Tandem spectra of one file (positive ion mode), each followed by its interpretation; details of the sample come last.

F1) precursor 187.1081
187.108|100 precursor;84.045|35 C4H6NO+;172.084|25;125.071|17 C6H9N2O+ (loss of C2H6O2);138.055|16 C7H8NO2+ (loss of CH7NO);128.071|13 C6H10NO2+ (loss of C2H5NO);126.055|13 C6H8NO2+ (loss of C2H7NO);113.000|11;144.066|11 C6H10NO3+ (loss of C2H5N);151.087|9 C8H11N2O+ (loss of 2 H2O);169.097|7 C8H13N2O2+ (loss of H2O);110.061|7 C6H8NO+ (loss of C2H7NO2);85.029|6 C4H5O2+;83.050|6 C5H7O+;111.045|6 C6H7O2+ (loss of C2H8N2O);170.081|6 C8H12NO3+ (loss of NH3);70.066|5 C4H8N+;98.061|5 C5H8NO+ (loss of C3H7NO2);96.045|5 C5H6NO+ (loss of C3H9NO2);112.076|5 C6H10NO+ (loss of C2H5NO2);100.076|5 C5H10NO+ (loss of C3H5NO2);116.071|4 C5H10NO2+ (loss of C3H5NO);86.061|4 C4H8NO+;60.045|4 C2H6NO+;88.077|4 C4H10NO+ (loss of C4H5NO2);82.066|4 C5H8N+;102.092|3 C5H12NO+ (loss of C3H3NO2);139.059|3;127.040|3 C6H7O3+ (loss of C2H8N2);97.029|3 C5H5O2+ (loss of C3H10N2O);81.034|3 C5H5O+;139.087|3 C7H11N2O+ (loss of CH4O2);61.029|3 C2H5O2+;181.949|3;87.045|3 C4H7O2+;168.066|3
Identity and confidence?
Ion formula C8H15N2O3+; adduct and structure open. Observed at 1.1 min.

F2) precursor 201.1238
201.124|100 precursor;186.100|49;102.092|7 C5H12NO+ (loss of C4H5NO2);187.104|3;165.102|3 C9H13N2O+ (loss of 2 H2O);137.071|2 C7H9N2O+ (loss of C2H8O2);62.061|2 C2H8NO+;183.113|2 C9H15N2O2+ (loss of H2O);150.079|1
What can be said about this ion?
Ion formula C9H17N2O3+; adduct and structure open. Observed at 1.1 min.

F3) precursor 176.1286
176.128|100 precursor;117.055|95 C5H9O3+ (loss of C3H9N);85.029|16 C4H5O2+ (loss of C4H13NO);60.082|6 C3H10N+;118.059|4;102.092|3 C5H12NO+ (loss of C3H6O2)
Which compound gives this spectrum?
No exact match. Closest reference: Carnitine, C[N+](C)(C)CC(O)CC(=O)O ([M]+ 162.1125), shifted by +14.0157 (+CH2). Ion formula C8H18NO3+. The scaffold is a hypothesis. Observed at 1.1 min.

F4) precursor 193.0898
131.071|100 C6H11O3+ (loss of C2H6S);103.040|21 C4H7O3+ (loss of C4H10S);71.050|20 C4H7O+;57.035|19 C3H5O+;61.029|9 C2H5O2+;113.060|8 C6H9O2+ (loss of C2H8OS);99.045|6 C5H7O2+ (loss of C3H10OS);71.014|5 C3H3O2+;160.097|5;193.089|4 precursor;74.061|4;132.074|4;118.087|4
Annotation?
C8H17O3S+; most likely C8H17O3S as [M]+. No structure assigned. Observed at 1.1 min.

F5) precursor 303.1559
303.155|100 precursor;288.132|24 C12H20N2O6+•;244.105|8 C10H16N2O5+•;229.119|7 C10H17N2O4+ (loss of C3H6O2);257.114|6 C11H17N2O5+ (loss of C2H6O);228.111|5 C10H16N2O4+•;270.123|3 C12H18N2O5+•;289.135|2;184.084|2;80.949|2;285.012|2;245.090|2;210.077|2 C10H12NO4+ (loss of C3H11NO2);285.059|2;98.061|2 C5H8NO+;111.045|2 C6H7O2+;285.125|2;213.088|2 C9H13N2O4+ (loss of C4H10O2);197.093|2 C9H13N2O3+;244.142|2;60.045|1 C2H6NO+;121.029|1 C7H5O2+;186.100|1;255.098|1 C11H15N2O5+ (loss of C2H8O);243.135|1 C11H19N2O4+ (loss of C2H4O2);83.050|1 C5H7O+;110.061|1 C6H8NO+;70.066|1 C4H8N+;209.093|1 C10H13N2O3+ (loss of C3H10O3);69.034|1 C4H5O+;135.044|1 C8H7O2+;126.055|1 C6H8NO2+;258.122|1;185.092|1 C8H13N2O3+;84.045|1 C4H6NO+;97.029|1 C5H5O2+
Annotation?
C13H23N2O6+; most likely C13H22N2O6 as [M+H]+. No structure assigned. Class: Carboxylic acids and derivatives. Observed at 1.2 min.

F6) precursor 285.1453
285.145|100 precursor;270.122|17 C12H18N2O5+•;197.093|12 C9H13N2O3+ (loss of C4H8O2);239.103|11 C11H15N2O4+ (loss of C2H6O);252.111|9 C12H16N2O4+•;225.124|8 C11H17N2O3+ (loss of C2H4O2);224.116|6 C11H16N2O3+•;239.140|6 C12H19N2O3+ (loss of CH2O2);226.132|5 C11H18N2O3+•;253.118|3 C12H17N2O4+ (loss of CH4O);138.055|2 C7H8NO2+;195.113|2 C10H15N2O2+ (loss of C3H6O3);164.921|2;271.124|1;56.051|1 C3H6N+;249.125|1 C13H17N2O3+ (loss of 2 H2O);198.096|1;177.102|1 C10H13N2O+;209.129|1 C11H17N2O2+ (loss of C2H4O3);240.142|1;240.106|1;178.087|1 C10H12NO2+;244.081|1;173.030|1;217.098|1;267.135|1;252.137|1;138.092|1;189.103|1;211.108|1
Which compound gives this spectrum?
Ion formula C13H21N2O5+; adduct and structure open. Class: Carboxylic acids and derivatives. Observed at 1.2 min.

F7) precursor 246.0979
246.097|100 precursor;72.082|84 C4H10N+;200.092|23 C9H14NO4+ (loss of CH2O2);152.071|15 C8H10NO2+ (loss of C2H6O4);210.077|10 C10H12NO4+ (loss of 2 H2O);126.056|8 C6H8NO2+;73.085|8;182.081|7 C9H12NO3+ (loss of CH2O2 + H2O);84.045|7 C4H6NO+;146.081|7 C6H12NO3+;168.066|6 C8H10NO3+ (loss of C2H6O3);154.087|6 C8H12NO2+ (loss of C2H4O4);169.035|6;187.045|6;186.100|6;111.045|6 C6H7O2+;138.055|6 C7H8NO2+;86.097|6 C5H12N+;85.029|5 C4H5O2+;198.077|5 C9H12NO4+ (loss of CH4O2);128.071|5 C6H10NO2+;69.034|5 C4H5O+;110.061|5 C6H8NO+;147.014|4;83.050|4 C5H7O+;98.061|4 C5H8NO+;233.051|4;122.061|4 C7H8NO+;136.076|4 C8H10NO+;228.088|4 C10H14NO5+ (loss of H2O);70.066|4 C4H8N+;230.090|4;140.071|4 C7H10NO2+;116.071|4 C5H10NO2+;228.121|4;172.061|3 C7H10NO4+ (loss of C3H6O2)
What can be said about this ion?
C10H16NO6+; most likely C10H15NO6 as [M+H]+. No structure assigned. Observed at 1.4 min.
Possible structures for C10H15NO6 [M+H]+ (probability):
  Mycosporine glycine, COC1=C(NCC(=O)O)CC(O)(CO)CC1=O 27%
  O=C(O)CCC(C(=O)O)N1CCCC1C(=O)O 3%
  not listed 70%

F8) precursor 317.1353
317.136|100 precursor;258.122|19 C11H18N2O5+•;302.112|15 C12H18N2O7+•;199.108|11 C9H15N2O3+;198.100|8 C9H14N2O3+•;302.148|6;224.093|5 C11H14NO4+ (loss of C2H7NO3);84.045|5 C4H6NO+;110.061|4 C6H8NO+;227.104|4 C10H15N2O4+ (loss of C3H6O3);257.113|4 C11H17N2O5+ (loss of C2H4O2);128.071|4 C6H10NO2+;126.055|4 C6H8NO2+;72.082|4 C4H10N+;185.093|3 C8H13N2O3+;83.050|3 C5H7O+;237.006|3;70.066|3 C4H8N+;242.091|3 C10H14N2O5+•;74.061|3 C3H8NO+;138.055|3 C7H8NO2+;271.130|3 C12H19N2O5+ (loss of CH2O2);243.134|3 C11H19N2O4+ (loss of C2H2O3);134.060|3 C8H8NO+;86.097|3 C5H12N+;299.126|3 C13H19N2O6+ (loss of H2O);116.071|3 C5H10NO2+;129.103|3 C6H13N2O+;135.044|2 C8H7O2+;98.061|2 C5H8NO+;221.092|2 C11H13N2O3+ (loss of C2H8O4);299.030|2;244.106|2 C10H16N2O5+•;86.061|2 C4H8NO+;84.082|2 C5H10N+;97.029|2 C5H5O2+
What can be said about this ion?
C13H21N2O7+; most likely C13H20N2O7 as [M+H]+. No structure assigned. Observed at 1.5 min.

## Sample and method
Source given for the study: environmental samples
Run details: method: laboratory 12; extract: PPL solid-phase extraction; material: marine dissolved organic matter, PPL extract
Title: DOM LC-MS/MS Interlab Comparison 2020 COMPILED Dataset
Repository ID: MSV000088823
